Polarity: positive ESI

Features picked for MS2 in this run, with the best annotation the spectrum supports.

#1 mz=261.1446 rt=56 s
[84.0446,31] (C4H6NO+),
[84.9598,2],
[86.0967,100] (C5H12N+),
[130.0502,17] (C5H8NO3+),
[132.1021,69] (C6H14NO2+),
[170.1178,5] (C9H16NO2+ loss of C2H5NO3),
[190.9528,2],
[193.0170,2],
[198.1127,17] (C10H16NO3+ loss of CH5NO2),
[237.9080,7],
[244.1186,15] (C11H18NO5+ loss of NH3)
Assignment: [M+H]+, C11H20N2O5, CC(C)CC(NC(=O)CCC(N)C(=O)O)C(=O)O, gamma-Glutamylleucine [level 2] Stereochemistry is not determined. (Organic acids and derivatives / Carboxylic acids and derivatives)

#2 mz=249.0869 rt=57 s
[74.0240,16] (C2H4NO2+),
[84.9602,6],
[130.0504,6] (C5H8NO3+),
[132.0809,9] (C9H10N+),
[144.0811,11] (C10H10N+),
[146.0603,57] (C9H8NO+),
[159.0922,13] (C10H11N2+ loss of C2H2O4),
[176.0710,28] (C10H10NO2+ loss of C2H3NO2),
[188.0709,100] (C11H10NO2+ loss of CH3NO2),
[189.0743,9],
[192.9118,6],
[205.0981,6] (C11H13N2O2+ loss of CO2),
[226.9548,7],
[232.0612,10] (C12H10NO4+ loss of NH3)
Assignment: Likely formula C12H12N2O4 ([M+H]+, ion C12H13N2O4+). Estimated probability 0.97.
Chance of each structure for C12H12N2O4 [M+H]+: 3-(2-amino-2-carboxyethyl)indole-1-carboxylic acid, NC(Cc1cn(C(=O)O)c2ccccc12)C(=O)O: 0.35 | 2-(carboxyamino)-3-(1H-indol-3-yl)propanoic acid, O=C(O)NC(Cc1c[nH]c2ccccc12)C(=O)O: 0.14 | something else: 0.51

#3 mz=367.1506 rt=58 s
[85.0287,6] (C4H5O2+),
[130.0653,7] (C9H8N+),
[132.0810,18] (C9H10N+),
[144.0806,23] (C10H10N+),
[146.0602,27] (C9H8NO+),
[156.0811,18] (C11H10N+),
[168.0807,5] (C12H10N+),
[188.0708,100] (C11H10NO2+),
[205.0979,14],
[229.0968,29] (C13H13N2O2+),
[230.0816,18] (C13H12NO3+),
[247.1078,6],
[258.1121,7] (C15H16NO3+),
[332.1125,6] (C17H18NO6+ loss of H2O + NH3)
Assignment: Level 3: C17H22N2O7 | [M+H]+ | 1-beta-D-Glucopyranosyl-L-tryptophan or isomer | NC(Cc1cn(C2OC(CO)C(O)C(O)C2O)c2ccccc12)C(=O)O. Compound class: Nucleosides, nucleotides, and analogues > Nucleoside and nucleotide analogues.

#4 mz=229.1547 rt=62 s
[56.9653,11],
[70.0654,11] (C4H8N+),
[84.9599,11],
[86.0966,67] (C5H12N+),
[100.9912,11],
[116.0022,7],
[116.0708,100] (C5H10NO2+),
[127.0394,11] (C6H7O3+),
[155.1183,20] (C8H15N2O+ loss of C3H6O2),
[179.0230,38],
[183.1128,10] (C9H15N2O2+ loss of C2H6O),
[197.0327,8],
[200.9181,8],
[229.1564,17] (C11H21N2O3+ precursor)
Assignment: Likely formula C11H20N2O3 ([M+H]+, ion C11H21N2O3+). Class: Carboxylic acids and derivatives. Estimated probability 0.97.
Chance of each structure for C11H20N2O3 [M+H]+: H-Ile-Pro-OH, CCC(C)C(N)C(=O)N1CCCC1C(=O)O: 0.31 | Leucylproline, CC(C)CC(N)C(=O)N1CCCC1C(=O)O: 0.12 | CC(C)(C)C(N)C(=O)N1CCCC1C(=O)O: 0.03 | something else: 0.54

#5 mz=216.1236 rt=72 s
[81.0699,6] (C6H9+),
[84.9599,16],
[95.0857,42] (C7H11+),
[97.0650,38] (C6H9O+),
[99.0808,26] (C6H11O+),
[122.0194,17],
[123.0805,16] (C8H11O+ loss of C2H7NO3),
[141.0913,100] (C8H13O2+ loss of C2H5NO2),
[150.0139,6],
[157.0265,75],
[165.0081,9],
[175.0334,5],
[178.0094,6],
[193.0017,8]
Assignment: Composition C10H18NO4+; not identified further. Class: Carboxylic acids and derivatives. Estimated probability 0.97.

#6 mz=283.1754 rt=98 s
[57.0704,6] (C4H9+),
[69.0703,18] (C5H9+),
[71.0858,8] (C5H11+),
[81.0701,10] (C6H9+),
[83.0858,7] (C6H11+),
[89.0598,100] (C4H9O2+ (piece *CCOCCO)),
[95.0856,10] (C7H11+),
[97.1013,7] (C7H13+),
[109.1012,7] (C8H13+),
[111.0805,6] (C7H11O+),
[133.0861,38] (C6H13O3+ (piece *CCOCCOCCO)),
[135.1171,7] (C10H15+),
[177.1127,6] (C8H17O4+ (piece *CCOCCOCCOCCO)),
[247.2403,9]
Assignment: C12H26O7, seen as [M+H]+; assigned to Hexaethylene glycol, OCCOCCOCCOCCOCCOCCO. Estimated probability 0.91.
Chance of each structure for C12H26O7 [M+H]+: Hexaethylene glycol, OCCOCCOCCOCCOCCOCCO: 0.91 | something else: 0.09

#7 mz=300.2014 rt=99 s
[89.0599,100] (C4H9O2+ (piece *CCOCCO)),
[109.1015,2],
[133.0860,54] (C6H13O3+ (piece *CCOCCOCCO)),
[177.1122,15],
[204.9334,5],
[222.9441,3],
[283.1753,37] (C12H27O7+ loss of NH3)
Assignment: C12H26O7, seen as [M+NH4]+; assigned to Hexaethylene glycol, OCCOCCOCCOCCOCCOCCO. Class: Organooxygen compounds. Estimated probability 0.94.
Chance of each structure for C12H26O7 [M+NH4]+: Hexaethylene glycol, OCCOCCOCCOCCOCCOCCO: 0.94 | something else: 0.06

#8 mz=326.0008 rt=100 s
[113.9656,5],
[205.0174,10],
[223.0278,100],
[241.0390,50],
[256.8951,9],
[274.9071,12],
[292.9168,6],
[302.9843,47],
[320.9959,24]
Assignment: No annotation.

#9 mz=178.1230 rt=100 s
[56.9653,5],
[58.0658,16] (C3H8N+),
[73.0289,9],
[88.0216,9],
[90.9478,4],
[91.0544,15] (C7H7+ loss of C4H9NO),
[113.9639,11],
[119.0493,48] (C8H7O+ loss of C3H9N),
[128.9507,5],
[131.9742,12],
[132.9697,5],
[155.9748,12],
[172.9534,8],
[178.1228,100] (C11H16NO+ precursor)
Assignment: Composition C11H16NO+; not identified further. Estimated probability 0.99.
Chance of each structure for C11H16NO [M]+: (2-formylphenyl)methyl-trimethylazanium, C[N+](C)(C)Cc1ccccc1C=O: 0.30 | (3-formylphenyl)methyl-trimethylazanium, C[N+](C)(C)Cc1cccc(C=O)c1: 0.27 | trimethyl(phenacyl)azanium, C[N+](C)(C)CC(=O)c1ccccc1: 0.10 | (4-formylphenyl)methyl-trimethylazanium, C[N+](C)(C)Cc1ccc(C=O)cc1: 0.08 | something else: 0.25

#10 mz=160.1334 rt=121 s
[55.0548,3],
[72.9374,5],
[90.9478,3],
[97.1012,3],
[113.9638,26],
[114.1279,100] (C7H16N+ loss of CH2O2),
[115.1313,4],
[131.9743,15],
[137.9870,2],
[160.1333,3] (C8H18NO2+ precursor)
Assignment: Composition C8H18NO2+; not identified further. Class: Carboxylic acids and derivatives. Estimated probability 1.00.

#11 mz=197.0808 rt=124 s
[56.9655,5],
[73.0287,35] (C3H5O2+),
[89.0599,5] (C4H9O2+),
[90.0630,5],
[113.9638,17],
[125.0597,30] (C7H9O2+ loss of C3H4O2),
[126.9558,16],
[133.1015,5],
[144.9655,7],
[151.0392,100] (C8H7O3+ loss of C2H6O),
[151.0755,6] (C9H11O2+ loss of CH2O2),
[174.9852,68],
[179.0703,39] (C10H11O3+ loss of H2O),
[197.0805,17] (C10H13O4+ precursor)
Assignment: Likely formula C10H12O4 ([M+H]+, ion C10H13O4+). Class: Organooxygen compounds. Estimated probability 0.94.
Chance of each structure for C10H12O4 [M+H]+: beta-Hydroxypropiovanillone, COc1cc(C(=O)CCO)ccc1O: 0.20 | something else: 0.80

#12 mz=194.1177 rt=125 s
[58.0657,13] (C3H8N+),
[76.0396,49] (C2H6NO2+),
[89.0598,3],
[91.0543,69] (C7H7+),
[92.0575,3],
[107.0491,2],
[135.0442,51] (C8H7O2+ loss of C3H9N),
[136.0475,2],
[194.1178,100] (C11H16NO2+ precursor)
Assignment: Composition C11H16NO2+; not identified further. Estimated probability 1.00.

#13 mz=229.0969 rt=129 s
[84.9598,8],
[95.0493,11] (C6H7O+),
[99.0443,20] (C5H7O2+),
[128.9771,6],
[135.0809,7] (C9H11O+ loss of C4H2N2O),
[161.0115,8],
[163.9413,10],
[179.0232,23],
[181.9521,8],
[183.0920,100] (C12H11N2+ loss of CH2O2),
[188.9262,6],
[197.0330,9],
[201.1022,96] (C12H13N2O+ loss of CO),
[229.0977,80] (C13H13N2O2+ precursor)
Assignment: Composition C13H13N2O2+; not identified further. Estimated probability 0.98.

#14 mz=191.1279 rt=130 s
[55.0184,2],
[81.0702,12] (C6H9+),
[95.0857,17] (C7H11+ loss of C2H8O4),
[97.0650,78] (C6H9O+ loss of C3H10O3),
[105.9631,8],
[116.9662,18],
[123.0804,21] (C8H11O+ loss of CH8O3),
[139.9823,32],
[141.0912,100] (C8H13O2+ loss of CH6O2),
[142.0941,2],
[149.9530,3],
[151.0294,3],
[167.9773,40],
[169.0401,7]
Assignment: Likely formula C9H18O4 ([M+H]+, ion C9H19O4+). Estimated probability 0.95.

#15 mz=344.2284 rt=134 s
[74.1025,4],
[89.0599,100] (C4H9O2+ (piece *CCOCCO)),
[96.0411,4],
[133.0863,64] (C6H13O3+ (piece *CCOCCOCCO)),
[177.1117,9] (C8H17O4+ (piece *CCOCCOCCOCCO)),
[232.9282,9],
[327.2015,31] (C14H31O8+ loss of NH3)
Assignment: C14H30O8, seen as [M+NH4]+; assigned to heptaethylene glycol, OCCOCCOCCOCCOCCOCCOCCO. Class: Organooxygen compounds. Estimated probability 0.95.
Chance of each structure for C14H30O8 [M+NH4]+: heptaethylene glycol, OCCOCCOCCOCCOCCOCCOCCO: 0.95 | something else: 0.05

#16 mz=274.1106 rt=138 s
[67.0546,23] (C5H7+),
[91.0543,67] (C7H7+),
[105.0700,100] (C8H9+),
[119.0493,50] (C8H7O+),
[133.0649,61] (C9H9O+),
[137.0599,49] (C8H9O2+),
[151.0755,83] (C9H11O2+),
[161.0598,33] (C10H9O2+),
[179.0704,76] (C10H11O3+ loss of C2H9NOS),
[197.0810,93] (C10H13O4+ loss of C2H7NS),
[232.9283,41],
[250.9387,24],
[257.0842,57] (C12H17O4S+ loss of NH3),
[274.1107,17] (C12H20NO4S+ precursor)
Assignment: Tentative composition C12H20NO4S+. Estimated probability 0.80.

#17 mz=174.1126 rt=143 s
[86.0966,100] (C5H12N+ loss of C3H4O3),
[122.0193,4],
[128.1071,21] (C7H14NO+ loss of CH2O2),
[132.1021,28] (C6H14NO2+ loss of C2H2O),
[150.0144,7]
Assignment: Likely formula C8H15NO3 ([M+H]+, ion C8H16NO3+). Class: Carboxylic acids and derivatives. Estimated probability 1.00.
Chance of each structure for C8H15NO3 [M+H]+: N-acetyl-l-leucine, CC(=O)NC(CC(C)C)C(=O)O: 0.19 | N-Acetyl-allo-isoleucine, CCC(C)C(NC(C)=O)C(=O)O: 0.12 | N-acetyl-d-norleucine, CCCCC(NC(C)=O)C(=O)O: 0.10 | something else: 0.59

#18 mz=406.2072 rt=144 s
[85.0288,9] (C4H5O2+),
[85.0649,65] (C5H9O+),
[99.0445,7],
[121.1425,7],
[131.0852,23] (C10H11+),
[149.0962,11] (C10H13O+),
[167.1070,30] (C10H15O2+),
[191.1062,71] (C12H15O2+),
[199.9039,7],
[209.1178,59] (C12H17O3+),
[227.1283,100] (C12H19O4+),
[228.1304,9],
[246.7771,8],
[296.9622,9]
Assignment: [M+NH4]+ of 12:4+3O fatty acyl hexoside (C18H28O9); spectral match. O=C(O)CC1CCC(=O)C1CC=CCCOC1OC(CO)C(O)C(O)C1O Isomers are not excluded. Class: Fatty Acyls.

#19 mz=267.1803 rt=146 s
[57.0340,21] (C3H5O+),
[59.0497,100] (C3H7O+),
[73.0289,3],
[75.0444,22] (C3H7O2+),
[81.0700,3],
[84.9603,3],
[89.0598,5] (C4H9O2+),
[91.0543,3],
[95.0858,3],
[117.0913,18] (C6H13O2+),
[130.0499,5],
[133.0859,14] (C6H13O3+),
[220.9058,6],
[245.0113,23]
Assignment: Likely formula C12H26O6 ([M+H]+, ion C12H27O6+). Estimated probability 0.98.
Chance of each structure for C12H26O6 [M+H]+: 3-[2-[2-(2-hydroxypropoxy)propoxy]propoxy]propane-1,2-diol, CC(O)COC(C)COC(C)COCC(O)CO: 0.16 | CC(CO)OCC(C)OCC(C)OCC(O)CO: 0.12 | OCCCOCCCOCCCOCC(O)CO (in silico): 0.07 | CC(O)COC(CO)COC(C)COC(C)CO (in silico): 0.03 | something else: 0.62

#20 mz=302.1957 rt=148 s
[60.0813,12] (C3H10N+),
[81.0701,44] (C6H9+),
[85.0286,12] (C4H5O2+),
[99.0806,100] (C6H11O+),
[141.0911,5] (C8H13O2+),
[144.1021,3],
[145.0495,6] (C6H9O4+),
[159.1021,8] (C8H15O3+),
[243.1230,10] (C12H19O5+ loss of C3H9N),
[302.1959,95] (C15H28NO5+ precursor)
Assignment: Likely formula C15H27NO5 ([M+H]+, ion C15H28NO5+). Estimated probability 0.94.
Chance of each structure for C15H27NO5 [M+H]+: CC1CCCC(CC(=O)OC(CC(=O)[O-])C[N+](C)(C)C)O1 (in silico): 0.12 | CCC1CCC(CC(=O)OC(CC(=O)[O-])C[N+](C)(C)C)O1 (in silico): 0.03 | something else: 0.85

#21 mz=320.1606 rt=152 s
[111.0207,13],
[119.0493,9] (C8H7O+),
[132.0772,14] (C4H10N3O2+),
[160.1124,4] (C11H14N+),
[161.0963,48] (C11H13O+),
[162.1007,2],
[178.1233,4] (C11H16NO+),
[188.1077,10] (C12H14NO+),
[242.0909,2],
[261.1096,4],
[302.1501,14] (C16H20N3O3+ loss of H2O),
[320.1611,100] (C16H22N3O4+ precursor)
Assignment: Level 4: C16H21N3O4 | [M+H]+.

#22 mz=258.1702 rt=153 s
[60.0814,6] (C3H10N+),
[85.0286,100] (C4H5O2+),
[97.0654,17] (C6H9O+),
[102.0916,7] (C5H12NO+),
[104.1073,21] (C5H14NO+),
[115.0757,6] (C6H11O2+),
[140.0684,84],
[141.0720,5],
[189.0441,6],
[199.0968,22] (C10H15O4+ loss of C3H9N),
[216.9520,4],
[234.9533,7],
[241.0753,8],
[258.1707,43] (C13H24NO4+ precursor)
Assignment: CAR 6:1, C13H23NO4, [M+H]+; acylcarnitine by its class-specific fragments.

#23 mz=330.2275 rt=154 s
[76.0760,9] (C3H10NO+),
[81.0701,6] (C6H9+),
[84.0810,5] (C5H10N+),
[115.0393,4] (C5H7O3+),
[116.1072,100] (C6H14NO+),
[117.1106,2],
[123.1170,26] (C9H15+),
[142.1227,4],
[330.2277,42] (C17H32NO5+ precursor)
Assignment: Likely formula C17H31NO5 ([M+H]+, ion C17H32NO5+). Class: Fatty Acyls. Estimated probability 0.97.
Chance of each structure for C17H31NO5 [M+H]+: COCCN1C(C)(C)CC(OC(=O)CCCC(=O)O)CC1(C)C (in silico): 0.09 | COCCN1C(C)(C)CC(OC(=O)CCC(=O)OC)CC1(C)C (in silico): 0.06 | something else: 0.85

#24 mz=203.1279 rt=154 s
[57.0341,22] (C3H5O+),
[60.0449,26],
[69.0704,14] (C5H9+),
[71.0495,22] (C4H7O+),
[79.0545,31] (C6H7+),
[81.0701,10] (C6H9+),
[93.0700,34] (C7H9+),
[97.0649,18] (C6H9O+),
[105.0702,15] (C8H9+ loss of C2H10O4),
[107.0857,100] (C8H11+ loss of C2H8O4),
[121.1013,48] (C9H13+ loss of CH6O4),
[131.0858,16] (C10H11+ loss of H8O4),
[149.0963,70] (C10H13O+ loss of 3 H2O),
[167.1070,26] (C10H15O2+ loss of 2 H2O)
Assignment: Likely formula C10H18O4 ([M+H]+, ion C10H19O4+). Estimated probability 0.90.

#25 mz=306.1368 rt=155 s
[81.0700,14] (C6H9+),
[93.0700,6] (C7H9+),
[95.0857,26] (C7H11+),
[109.1014,15] (C8H13+),
[113.0601,6] (C6H9O2+),
[120.0118,4] (C3H6NO2S+),
[120.9958,31] (C3H5O3S+),
[123.1172,33] (C9H15+),
[138.0221,100] (C3H8NO3S+),
[151.1120,34] (C10H15O+),
[169.1226,13] (C10H17O2+),
[207.1388,5] (C13H19O2+ loss of H5NO3S),
[225.1488,5] (C13H21O3+ loss of H3NO2S),
[243.1593,6] (C13H23O4+ loss of HNOS)
Assignment: Composition C13H24NO5S+; not identified further. Estimated probability 0.97.

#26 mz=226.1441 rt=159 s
[69.0702,14] (C5H9+),
[76.0397,39] (C2H6NO2+),
[81.0702,13] (C6H9+),
[84.9599,24],
[90.9769,22],
[109.1013,100] (C8H13+),
[123.1170,39] (C9H15+),
[143.9970,11],
[151.1121,14] (C10H15O+ loss of C2H5NO2),
[162.0076,44],
[163.0030,15],
[180.1388,16] (C11H18NO+ loss of CH2O2),
[184.9702,18],
[226.1446,14] (C12H20NO3+ precursor)
Assignment: Composition C12H20NO3+; not identified further. Class: Carboxylic acids and derivatives. Estimated probability 0.97.

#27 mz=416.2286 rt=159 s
[81.0700,9] (C6H9+),
[84.0809,6] (C5H10N+),
[102.0914,7] (C5H12NO+),
[115.0391,7] (C5H7O3+),
[123.1169,26] (C9H15+),
[145.0499,17] (C6H9O4+),
[159.0657,3],
[162.0759,3],
[202.1076,100] (C9H16NO4+),
[203.1108,2],
[216.1236,22] (C10H18NO4+),
[228.1226,3],
[416.2281,43] (C20H34NO8+ precursor)
Assignment: Composition C20H34NO8+; not identified further. Estimated probability 0.95.

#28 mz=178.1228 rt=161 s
[55.9351,2],
[58.0656,16] (C3H8N+),
[73.0286,4],
[88.0217,9],
[91.0544,13] (C7H7+ loss of C4H9NO),
[119.0493,50] (C8H7O+ loss of C3H9N),
[128.9508,7],
[131.9743,7],
[132.0810,28] (C9H10N+ loss of C2H6O),
[133.1013,2],
[146.9615,4],
[155.9746,8],
[172.9532,2],
[178.1228,100] (C11H16NO+ precursor)
Assignment: Composition C11H16NO+; not identified further. Estimated probability 1.00.
Chance of each structure for C11H16NO [M]+: trimethyl(phenacyl)azanium, C[N+](C)(C)CC(=O)c1ccccc1: 0.23 | (2-formylphenyl)methyl-trimethylazanium, C[N+](C)(C)Cc1ccccc1C=O: 0.23 | something else: 0.54

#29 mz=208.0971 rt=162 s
[84.9599,15],
[102.9704,4],
[120.0809,100] (C8H10N+ phenylalanine immonium),
[121.0843,3],
[125.9863,2],
[143.9970,6],
[149.0600,2] (C9H9O2+ (piece *C(Cc1ccccc1)C(=O)O)),
[162.0916,12] (C10H12NO+ loss of CH2O2),
[166.0865,26] (C9H12NO2+ loss of C2H2O)
Assignment: C11H13NO3, seen as [M+H]+. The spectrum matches N-acetylphenylalanine, CC(=O)NC(Cc1ccccc1)C(=O)O (MSI level 2). Class: Carboxylic acids and derivatives.

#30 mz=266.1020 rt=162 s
[55.0548,4] (C4H7+),
[69.0340,6] (C4H5O+),
[69.0701,4] (C5H9+),
[72.0812,87] (C4H10N+),
[118.0863,32] (C5H12NO2+),
[121.0651,6] (C8H9O+),
[149.0236,100] (C8H5O3+),
[150.0276,5],
[160.0400,6] (C9H6NO2+),
[201.9701,4],
[202.0861,41] (C12H12NO2+ loss of CH2O2 + H2O),
[220.7918,4],
[220.9078,6],
[223.9703,4]
Assignment: Likely formula C13H15NO5 ([M+H]+, ion C13H16NO5+). Estimated probability 0.99.
Chance of each structure for C13H15NO5 [M+H]+: 2-(1-carboxybutylcarbamoyl)benzoic acid, CCCC(NC(=O)c1ccccc1C(=O)O)C(=O)O: 0.18 | 2-[(1-carboxy-2-methylpropyl)carbamoyl]benzoic acid, CC(C)C(NC(=O)c1ccccc1C(=O)O)C(=O)O: 0.10 | something else: 0.72
